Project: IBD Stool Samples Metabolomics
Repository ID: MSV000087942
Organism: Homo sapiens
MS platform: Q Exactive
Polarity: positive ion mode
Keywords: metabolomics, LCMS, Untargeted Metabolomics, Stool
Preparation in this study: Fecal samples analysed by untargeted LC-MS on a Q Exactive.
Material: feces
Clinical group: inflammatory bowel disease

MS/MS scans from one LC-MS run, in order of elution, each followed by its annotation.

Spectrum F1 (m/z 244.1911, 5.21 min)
55.0548; 8 = C4H7+ | 81.0701; 10 = C6H9+ | 83.0858; 16 = C6H11+ | 90.9767; 15 | 95.0857; 11 = C7H11+ | 97.1014; 8 = C7H13+ | 107.0858; 10 = C8H11+ | 107.9670; 38 | 163.1482; 14 = C12H19+ (loss of CH7NO3) | 165.0913; 12
180.1750; 26 = C12H22N+ (loss of CH2O2 + H2O) | 208.1702; 13 = C13H22NO+ (loss of 2 H2O) | 226.1804; 100 = C13H24NO2+ (loss of H2O) | 227.1838; 18
Call: C13H26NO3+; most likely C13H25NO3 as [M+H]+. No structure assigned. Likely class: Fatty Acyls.
Structure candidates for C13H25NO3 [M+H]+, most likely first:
13-amino-13-oxotridecanoic acid, NC(=O)CCCCCCCCCCCC(=O)O (in silico) 0.13
N-Undecanoylglycine, CCCCCCCCCCC(=O)NCC(=O)O 0.05
other 0.82

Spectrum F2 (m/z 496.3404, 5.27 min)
60.0812; 4 = C3H10N+ | 86.0966; 20 = C5H12N+ | 91.8889; 5 | 104.1071; 84 = C5H14NO+ | 105.1106; 7 | 109.1013; 4 = C8H13+ | 125.0000; 8 = C2H6O4P+ | 165.0912; 27 = C10H13O2+ | 184.0738; 100 = C5H15NO4P+ | 185.0775; 8
294.1125; 4 | 313.2752; 5 = C19H37O3+ | 478.3304; 5 = C24H49NO6P+ (loss of H2O) | 496.3399; 13 = C24H51NO7P+ precursor
Call: Lipid: LPC 16:0 (C24H50NO7P, [M+H]+).

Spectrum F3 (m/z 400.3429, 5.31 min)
60.0813; 12 = C3H10N+ | 71.0859; 4 | 85.0286; 100 = C4H5O2+ | 86.0320; 4 | 95.0855; 4 | 101.0597; 5 = C5H9O2+ | 128.9536; 15 | 129.0551; 6 = C6H9O3+ | 274.9639; 4 | 341.2073; 9
341.2689; 7 = C20H37O4+ (loss of C3H9N) | 342.2109; 7 | 368.8370; 4 | 400.3426; 34 = C23H46NO4+ precursor
Call: Level 3: CAR 16:0 | C23H45NO4 | [M+H]+.

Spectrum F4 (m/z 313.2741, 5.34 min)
69.0703; 85 = C5H9+ | 81.0702; 73 = C6H9+ | 83.0858; 82 = C6H11+ | 95.0857; 74 = C7H11+ | 97.1014; 70 = C7H13+ | 109.1015; 57 = C8H13+ | 111.1171; 35 = C8H15+ | 121.1015; 38 = C9H13+ | 123.1171; 35 = C9H15+ | 133.1016; 45 = C10H13+
149.1329; 36 = C11H17+ | 161.1327; 34 = C12H17+ | 245.2267; 100 = C18H29+ (loss of CH8O3) | 263.2373; 90 = C18H31O+ (loss of CH6O2)
Call: Ion formula C19H37O3+; adduct and structure open. Likely class: Fatty Acyls.

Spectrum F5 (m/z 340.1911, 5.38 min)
69.0702; 11 = C5H9+ | 84.0809; 10 = C5H10N+ | 86.0966; 16 = C5H12N+ | 90.9767; 26 | 112.0759; 97 = C6H10NO+ | 113.0792; 5 | 131.0496; 50 = C9H7O+ | 138.0918; 11 = C8H12NO+ | 161.0599; 31 = C10H9O2+ | 164.1072; 10 = C10H14NO+
179.1309; 54 = C11H17NO+• | 180.1342; 6 | 227.1067; 6 = C15H15O2+ | 340.1910; 100 = C21H26NO3+ precursor
Call: Ion formula C21H26NO3+; adduct and structure open. Likely class: Benzodioxoles.

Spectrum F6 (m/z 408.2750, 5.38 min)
69.0702; 12 = C5H9+ | 81.0701; 15 = C6H9+ | 83.0857; 12 = C6H11+ | 90.9767; 21 | 95.0858; 9 = C7H11+ | 109.1015; 10 = C8H13+ | 136.0397; 39 = C7H6NO2+ | 152.0344; 13 = C7H6NO3+ | 154.0501; 22 = C7H8NO3+ | 236.0919; 10 = C12H14NO4+
341.2063; 23 | 372.2539; 10 = C23H34NO3+ (loss of 2 H2O) | 390.2643; 100 = C23H36NO4+ (loss of H2O) | 391.2674; 26
Call: Ion formula C23H38NO5+; adduct and structure open. Likely class: Benzene and substituted derivatives.

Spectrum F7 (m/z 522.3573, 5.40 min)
60.0813; 5 = C3H10N+ | 86.0967; 17 = C5H12N+ | 104.1071; 86 = C5H14NO+ | 125.0003; 7 = C2H6O4P+ | 137.9369; 3 | 165.0913; 7 = C10H13O2+ | 184.0738; 100 = C5H15NO4P+ | 185.0777; 4 | 210.8121; 3 | 232.9869; 3
304.6933; 3 | 339.2907; 5 = C21H39O3+ | 504.3445; 5 = C26H51NO6P+ (loss of H2O) | 522.3597; 5 = C26H53NO7P+ precursor
Call: Level 3: LPC 18:1 | C26H52NO7P | [M+H]+. Double-bond position and branching are not determined.

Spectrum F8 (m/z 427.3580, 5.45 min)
85.0286; 100 = C4H5O2+ | 95.0858; 23 = C7H11+ | 97.0649; 24 = C6H9O+ | 109.1015; 27 = C8H13+ | 121.1014; 20 = C9H13+ | 133.1017; 21 = C10H13+ | 149.1329; 21 = C11H17+ | 165.0914; 24 = C10H13O2+ | 175.1485; 22 = C13H19+ | 189.1645; 21 = C14H21+
193.1592; 19 = C13H21O+ | 201.1645; 19 = C15H21+ | 205.1588; 43 = C14H21O+ | 427.3603; 23 = C29H47O2+ precursor
Call: Ion formula C29H47O2+; adduct and structure open. Another ion of the same compound would help confirm this.
